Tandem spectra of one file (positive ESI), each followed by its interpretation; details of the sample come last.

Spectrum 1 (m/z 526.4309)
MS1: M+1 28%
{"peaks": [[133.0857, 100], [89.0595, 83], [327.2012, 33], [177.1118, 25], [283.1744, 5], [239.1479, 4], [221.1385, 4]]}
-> C27H60NO8+; most likely C27H56O8 as [M+NH4]+. No structure assigned. Likely class: Organooxygen compounds. Confidence 0.99. Retention time: 25.5 min. CE 30.
Ranked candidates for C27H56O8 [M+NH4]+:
CCCCCCCCCCCCCOCCOCCOCCOCCOCCOCCOCCO: 0.19
CCCCCCCCCCCC(C)OCCOCCOCCOCCOCCOCCOCCO (in silico): 0.10
none of these: 0.71
Assigned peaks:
327.2012: C14H31O8+
283.1744: C12H27O7+

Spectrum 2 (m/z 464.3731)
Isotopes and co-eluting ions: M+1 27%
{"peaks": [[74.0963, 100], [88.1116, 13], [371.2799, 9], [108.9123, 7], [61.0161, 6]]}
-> Ion formula C28H50NO4+; adduct and structure open. Confidence 0.92. Retention time: 25.5 min. CE 30.
Assigned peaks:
88.1116: C5H14N+
74.0963: C4H12N+

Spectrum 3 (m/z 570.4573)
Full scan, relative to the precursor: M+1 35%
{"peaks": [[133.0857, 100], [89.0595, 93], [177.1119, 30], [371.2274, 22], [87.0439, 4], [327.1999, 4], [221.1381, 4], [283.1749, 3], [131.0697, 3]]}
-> C29H64NO9+; most likely C29H60O9 as [M+NH4]+. No structure assigned. Confidence 0.96. Retention time: 25.5 min. CE 30.
Ranked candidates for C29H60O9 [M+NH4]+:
CCCCCCCCCCCC(C)OCCOCCOCCOCCOCCOCCOCCOCCO: 0.26
CCCCCCCCCCCCCOCCOCCOCCOCCOCCOCCOCCOCCO: 0.14
CCCCCCCCCCC(CC)OCCOCCOCCOCCOCCOCCOCCOCCO (in silico): 0.04
CCCCCCC(CCCCCC)OCCOCCOCCOCCOCCOCCOCCOCCO (in silico): 0.03
none of these: 0.53
Assigned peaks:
371.2274: C16H35O9+
327.1999: C14H31O8+
221.1381: C10H21O5+
177.1119: C8H17O4+
133.0857: C6H13O3+
89.0595: C4H9O2+
87.0439: C4H7O2+

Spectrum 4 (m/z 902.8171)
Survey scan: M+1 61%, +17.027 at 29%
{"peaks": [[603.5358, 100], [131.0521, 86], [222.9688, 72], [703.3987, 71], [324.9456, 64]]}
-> Level 3: TG 54:3 | C57H104O6 | [M+NH4]+. Sum composition; the individual chains are not resolved. Retention time: 25.5 min. CE 30.

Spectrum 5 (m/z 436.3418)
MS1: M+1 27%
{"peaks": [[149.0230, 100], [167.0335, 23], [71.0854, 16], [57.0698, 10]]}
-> C26H46NO4+; most likely C26H42O4 as [M+NH4]+. No structure assigned. Likely class: Benzene and substituted derivatives. Confidence 0.96. Retention time: 25.5 min. CE 30.
Assigned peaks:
167.0335: C8H7O4+
149.0230: C8H5O3+
71.0854: C5H11+
57.0698: C4H9+

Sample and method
Instrument: Thermo Orbitrap ID-X Tribrid
Run type: pooled QC
Method: positive mode lipidomics, C18
Run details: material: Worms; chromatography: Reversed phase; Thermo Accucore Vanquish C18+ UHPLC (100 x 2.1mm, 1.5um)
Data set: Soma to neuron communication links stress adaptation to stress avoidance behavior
